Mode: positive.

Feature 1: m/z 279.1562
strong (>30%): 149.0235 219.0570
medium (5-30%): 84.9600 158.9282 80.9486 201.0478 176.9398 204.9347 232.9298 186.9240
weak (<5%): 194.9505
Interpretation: No confident match or formula. It comes off at 621 s.

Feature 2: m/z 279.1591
strong (>30%): 149.0235 [C8H5O3+]
medium (5-30%): 219.0584
weak (<5%): 92.0302 244.7641 188.9209 53.0334 111.1189 51.9896
Interpretation: Ion C16H23O4+, likely [M+H]+ of C16H22O4; structure open. Class: Benzene and substituted derivatives. It comes off at 402 s.
Candidates for C16H22O4 [M+H]+, with the chance of each: Dibutyl phthalate, CCCCOC(=O)c1ccccc1C(=O)OCCCC (35%); Octyl hydrogen phthalate, CCCCCCCCOC(=O)c1ccccc1C(=O)O (6%); Diisobutyl phthalate, CC(C)COC(=O)c1ccccc1C(=O)OCC(C)C (6%); MEHP, CCCCC(CC)COC(=O)c1ccccc1C(=O)O (4%); not listed (49%)

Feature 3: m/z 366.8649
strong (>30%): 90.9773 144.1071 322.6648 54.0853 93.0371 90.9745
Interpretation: Unassigned. It comes off at 543 s.

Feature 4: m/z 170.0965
strong (>30%): 93.0576 [C6H7N+•] 92.0503 [C6H6N+] 170.0965 [C12H12N+ precursor]
medium (5-30%): 106.9444 108.9600 84.9603 124.9550 100.0925
weak (<5%): 162.8616
Interpretation: Composition C12H12N+; not identified further. Class: Benzene and substituted derivatives. It comes off at 604 s.

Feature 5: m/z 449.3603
strong (>30%): 449.3607 [C26H50NaO4+ precursor] 309.2039 [C16H30NaO4+]
weak (<5%): 310.2081 90.9768
Interpretation: Ion C26H50NaO4+, likely [M+Na]+ of C26H50O4; structure open. Class: Fatty Acyls. It comes off at 637 s.
Candidates for C26H50O4 [M+Na]+, with the chance of each: bis(8-methylnonyl) hexanedioate, CC(C)CCCCCCCOC(=O)CCCCC(=O)OCCCCCCCC(C)C (24%); bis(2-propylheptyl) hexanedioate, CCCCCC(CCC)COC(=O)CCCCC(=O)OCC(CCC)CCCCC (13%); bis(2-ethyloctyl) hexanedioate, CCCCCCC(CC)COC(=O)CCCCC(=O)OCC(CC)CCCCCC (5%); bis(5-methyl-2-propan-2-ylhexyl) hexanedioate, CC(C)CCC(COC(=O)CCCCC(=O)OCC(CCC(C)C)C(C)C)C(C)C (4%); not listed (54%)

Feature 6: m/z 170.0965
strong (>30%): 93.0581 [C6H7N+•] 92.0503 [C6H6N+] 106.9445 170.0978 [C12H12N+ precursor]
medium (5-30%): 84.9603 108.9599 122.9395 81.0655 85.9366 78.9738 133.1543
Interpretation: Composition C12H12N+; not identified further. Class: Benzene and substituted derivatives. It comes off at 676 s.

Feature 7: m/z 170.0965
strong (>30%): 93.0576 [C6H7N+•] 92.0499 [C6H6N+] 170.0979 [C12H12N+ precursor]
medium (5-30%): 106.9443 73.1032 89.0098
Interpretation: Composition C12H12N+; not identified further. Class: Benzene and substituted derivatives. It comes off at 556 s.

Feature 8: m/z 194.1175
strong (>30%): 135.0443 [C8H7O2+]
medium (5-30%): 107.0499 [C7H7O+] 163.8812 132.0356 100.8651 95.9940
Interpretation: Composition C11H16NO2+; not identified further. It comes off at 300 s.

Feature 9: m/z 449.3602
strong (>30%): 449.3604 [C26H50NaO4+ precursor] 309.2039 [C16H30NaO4+]
weak (<5%): 310.2097 90.9773
Interpretation: Ion C26H50NaO4+, likely [M+Na]+ of C26H50O4; structure open. Class: Fatty Acyls. It comes off at 633 s.
Candidates for C26H50O4 [M+Na]+, with the chance of each: bis(8-methylnonyl) hexanedioate, CC(C)CCCCCCCOC(=O)CCCCC(=O)OCCCCCCCC(C)C (24%); bis(2-propylheptyl) hexanedioate, CCCCCC(CCC)COC(=O)CCCCC(=O)OCC(CCC)CCCCC (13%); bis(2-ethyloctyl) hexanedioate, CCCCCCC(CC)COC(=O)CCCCC(=O)OCC(CC)CCCCCC (5%); bis(5-methyl-2-propan-2-ylhexyl) hexanedioate, CC(C)CCC(COC(=O)CCCCC(=O)OCC(CCC(C)C)C(C)C)C(C)C (4%); not listed (54%)

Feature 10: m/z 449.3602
strong (>30%): 449.3606 [C26H50NaO4+ precursor]
medium (5-30%): 309.2040 [C16H30NaO4+] 90.9774
weak (<5%): 362.3232 143.1626 214.0121 241.0072 164.9244
Interpretation: Ion C26H50NaO4+, likely [M+Na]+ of C26H50O4; structure open. It comes off at 673 s.
Candidates for C26H50O4 [M+Na]+, with the chance of each: bis(8-methylnonyl) hexanedioate, CC(C)CCCCCCCOC(=O)CCCCC(=O)OCCCCCCCC(C)C (14%); didecyl hexanedioate, CCCCCCCCCCOC(=O)CCCCC(=O)OCCCCCCCCCC (5%); bis(2-propylheptyl) hexanedioate, CCCCCC(CCC)COC(=O)CCCCC(=O)OCC(CCC)CCCCC (3%); not listed (78%)

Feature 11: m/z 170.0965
strong (>30%): 93.0581 [C6H7N+•] 92.0498 [C6H6N+] 106.9437 170.0978 [C12H12N+ precursor]
medium (5-30%): 84.9602 108.9599 75.8939 168.1990 77.9704
Interpretation: Composition C12H12N+; not identified further. Class: Benzene and substituted derivatives. It comes off at 639 s.

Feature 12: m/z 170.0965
strong (>30%): 93.0581 [C6H7N+•] 92.0503 [C6H6N+]
medium (5-30%): 106.9444 170.0979 [C12H12N+ precursor] 108.9600 140.9499 84.9603 60.9450 95.9520
Interpretation: Composition C12H12N+; not identified further. Class: Benzene and substituted derivatives. It comes off at 599 s.

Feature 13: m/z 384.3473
strong (>30%): 97.1014 [C7H13+] 95.0858 [C7H11+] 83.0863 [C6H11+] 135.1170 [C10H15+] 111.1179 [C8H15+] 109.1021 [C8H13+] 121.1023 [C9H13+] 114.0924 [C6H12NO+] 149.1327 [C11H17+] 111.0807 [C7H11O+] 81.0706 [C6H9+] 100.0766 [C5H10NO+] 97.0656 [C6H9O+]
medium (5-30%): 123.1179 [C9H15+]
Interpretation: Ion C23H46NO3+, likely [M+H]+ of C23H45NO3; structure open. Class: Fatty Acyls. It comes off at 650 s.
Candidates for C23H45NO3 [M+H]+, with the chance of each: 23-amino-23-oxotricosanoic acid, NC(=O)CCCCCCCCCCCCCCCCCCCCCC(=O)O (13%); not listed (87%)

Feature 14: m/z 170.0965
strong (>30%): 93.0575 [C6H7N+•] 92.0503 [C6H6N+] 170.0966 [C12H12N+ precursor]
medium (5-30%): 106.9445
weak (<5%): 108.9600
Interpretation: Composition C12H12N+; not identified further. Class: Benzene and substituted derivatives. It comes off at 580 s.

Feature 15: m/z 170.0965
strong (>30%): 93.0575 [C6H7N+•] 92.0497 [C6H6N+] 106.9440 170.0977 [C12H12N+ precursor]
medium (5-30%): 108.9600 84.9604 153.9436 145.0652 122.9392 138.0546 153.1293 103.0687 74.0122
Interpretation: Composition C12H12N+; not identified further. Class: Benzene and substituted derivatives. It comes off at 589 s.

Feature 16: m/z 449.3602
strong (>30%): 449.3606 [C26H50NaO4+ precursor] 309.2039 [C16H30NaO4+]
weak (<5%): 310.2075 169.0473 [C6H10NaO4+] 90.9768
Interpretation: Ion C26H50NaO4+, likely [M+Na]+ of C26H50O4; structure open. Class: Fatty Acyls. It comes off at 640 s.
Candidates for C26H50O4 [M+Na]+, with the chance of each: bis(8-methylnonyl) hexanedioate, CC(C)CCCCCCCOC(=O)CCCCC(=O)OCCCCCCCC(C)C (24%); bis(2-propylheptyl) hexanedioate, CCCCCC(CCC)COC(=O)CCCCC(=O)OCC(CCC)CCCCC (13%); bis(2-ethyloctyl) hexanedioate, CCCCCCC(CC)COC(=O)CCCCC(=O)OCC(CC)CCCCCC (5%); bis(5-methyl-2-propan-2-ylhexyl) hexanedioate, CC(C)CCC(COC(=O)CCCCC(=O)OCC(CCC(C)C)C(C)C)C(C)C (4%); not listed (54%)

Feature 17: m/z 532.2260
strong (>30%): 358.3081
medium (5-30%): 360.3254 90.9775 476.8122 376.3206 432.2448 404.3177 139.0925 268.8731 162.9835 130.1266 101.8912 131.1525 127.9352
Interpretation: No confident match or formula. It comes off at 664 s.

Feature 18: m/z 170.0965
strong (>30%): 93.0581 [C6H7N+•] 92.0503 [C6H6N+] 106.9444 170.0979 [C12H12N+ precursor]
medium (5-30%): 108.9599 84.9602 69.8880 103.9898
Interpretation: Composition C12H12N+; not identified further. Class: Benzene and substituted derivatives. It comes off at 653 s.

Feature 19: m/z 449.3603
strong (>30%): 449.3606 [C26H50NaO4+ precursor] 309.2039 [C16H30NaO4+]
weak (<5%): 310.2076 90.9768 169.0475 [C6H10NaO4+]
Interpretation: Ion C26H50NaO4+, likely [M+Na]+ of C26H50O4; structure open. Class: Fatty Acyls. It comes off at 644 s.
Candidates for C26H50O4 [M+Na]+, with the chance of each: bis(8-methylnonyl) hexanedioate, CC(C)CCCCCCCOC(=O)CCCCC(=O)OCCCCCCCC(C)C (24%); bis(2-propylheptyl) hexanedioate, CCCCCC(CCC)COC(=O)CCCCC(=O)OCC(CCC)CCCCC (13%); bis(2-ethyloctyl) hexanedioate, CCCCCCC(CC)COC(=O)CCCCC(=O)OCC(CC)CCCCCC (5%); bis(5-methyl-2-propan-2-ylhexyl) hexanedioate, CC(C)CCC(COC(=O)CCCCC(=O)OCC(CCC(C)C)C(C)C)C(C)C (4%); not listed (54%)

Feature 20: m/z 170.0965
strong (>30%): 93.0581 [C6H7N+•] 92.0503 [C6H6N+] 106.9445 170.0978 [C12H12N+ precursor]
medium (5-30%): 108.9600 84.9604 108.9418 140.9501 62.9327
Interpretation: Composition C12H12N+; not identified further. Class: Benzene and substituted derivatives. It comes off at 644 s.

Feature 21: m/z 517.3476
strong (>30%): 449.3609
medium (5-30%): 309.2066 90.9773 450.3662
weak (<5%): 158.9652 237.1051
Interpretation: Unknown. It comes off at 640 s.

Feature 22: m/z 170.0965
strong (>30%): 93.0575 [C6H7N+•] 92.0497 [C6H6N+] 106.9444 170.0979 [C12H12N+ precursor]
medium (5-30%): 108.9601 103.0995 84.9603 115.0410
Interpretation: Composition C12H12N+; not identified further. Class: Benzene and substituted derivatives. It comes off at 614 s.

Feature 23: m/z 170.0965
strong (>30%): 93.0576 [C6H7N+•] 106.9445 92.0504 [C6H6N+] 170.0979 [C12H12N+ precursor]
medium (5-30%): 108.9601 84.9604 140.9499 92.0473 119.0411 122.9394
Interpretation: Composition C12H12N+; not identified further. Class: Benzene and substituted derivatives. It comes off at 667 s.

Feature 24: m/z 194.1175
strong (>30%): 135.0443 [C8H7O2+]
medium (5-30%): 107.0500 [C7H7O+] 169.0894 103.1142 108.9737 187.8238 50.9478 164.8527 67.9449 142.1269
Interpretation: Composition C11H16NO2+; not identified further. It comes off at 384 s.

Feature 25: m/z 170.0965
strong (>30%): 93.0576 [C6H7N+•] 92.0497 [C6H6N+] 170.0967 [C12H12N+ precursor] 106.9445
medium (5-30%): 84.9602 140.9503 125.1488 140.8933 84.9910
Interpretation: Composition C12H12N+; not identified further. Class: Benzene and substituted derivatives. It comes off at 619 s.

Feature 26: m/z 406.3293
strong (>30%): 360.3239 [C22H43NNaO+]
medium (5-30%): 361.3269 406.3301 [C23H45NNaO3+ precursor]
weak (<5%): 360.3003
Interpretation: Composition C23H45NNaO3+; not identified further. It comes off at 646 s.
Candidates for C23H45NO3 [M+Na]+, with the chance of each: Serinolamide A, CCCCCCCCCCCCCC=CCCC(=O)N(C)C(CO)COC (28%); 11-(dodecanoylamino)undecanoic acid, CCCCCCCCCCCC(=O)NCCCCCCCCCCC(=O)O (3%); not listed (69%)

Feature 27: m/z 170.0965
strong (>30%): 93.0575 [C6H7N+•] 92.0497 [C6H6N+] 170.0977 [C12H12N+ precursor]
medium (5-30%): 106.9444 84.9603 108.9600 155.8887
weak (<5%): 110.8716
Interpretation: Composition C12H12N+; not identified further. Class: Benzene and substituted derivatives. It comes off at 584 s.

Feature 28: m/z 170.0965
strong (>30%): 93.0576 [C6H7N+•] 92.0503 [C6H6N+] 106.9445 170.0979 [C12H12N+ precursor]
medium (5-30%): 108.9600 124.9552 84.9604 99.9984 105.9249 140.1248
Interpretation: Composition C12H12N+; not identified further. Class: Benzene and substituted derivatives. It comes off at 681 s.

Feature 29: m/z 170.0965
strong (>30%): 93.0576 [C6H7N+•] 92.0503 [C6H6N+] 106.9445 170.0979 [C12H12N+ precursor]
medium (5-30%): 84.9603 108.9601 140.9497 138.0738
Interpretation: Composition C12H12N+; not identified further. Class: Benzene and substituted derivatives. It comes off at 609 s.

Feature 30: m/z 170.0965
strong (>30%): 93.0575 [C6H7N+•] 92.0498 [C6H6N+] 170.0978 [C12H12N+ precursor]
medium (5-30%): 106.9444 140.9499 64.0804 108.9600 115.9097
weak (<5%): 84.1085
Interpretation: Composition C12H12N+; not identified further. Class: Benzene and substituted derivatives. May be an in-source fragment. It comes off at 546 s.

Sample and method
Acquired on: Thermo Fusion
Run type: standard
Material: metabolite standards
Study: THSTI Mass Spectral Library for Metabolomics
Tags: metabolomics, standards
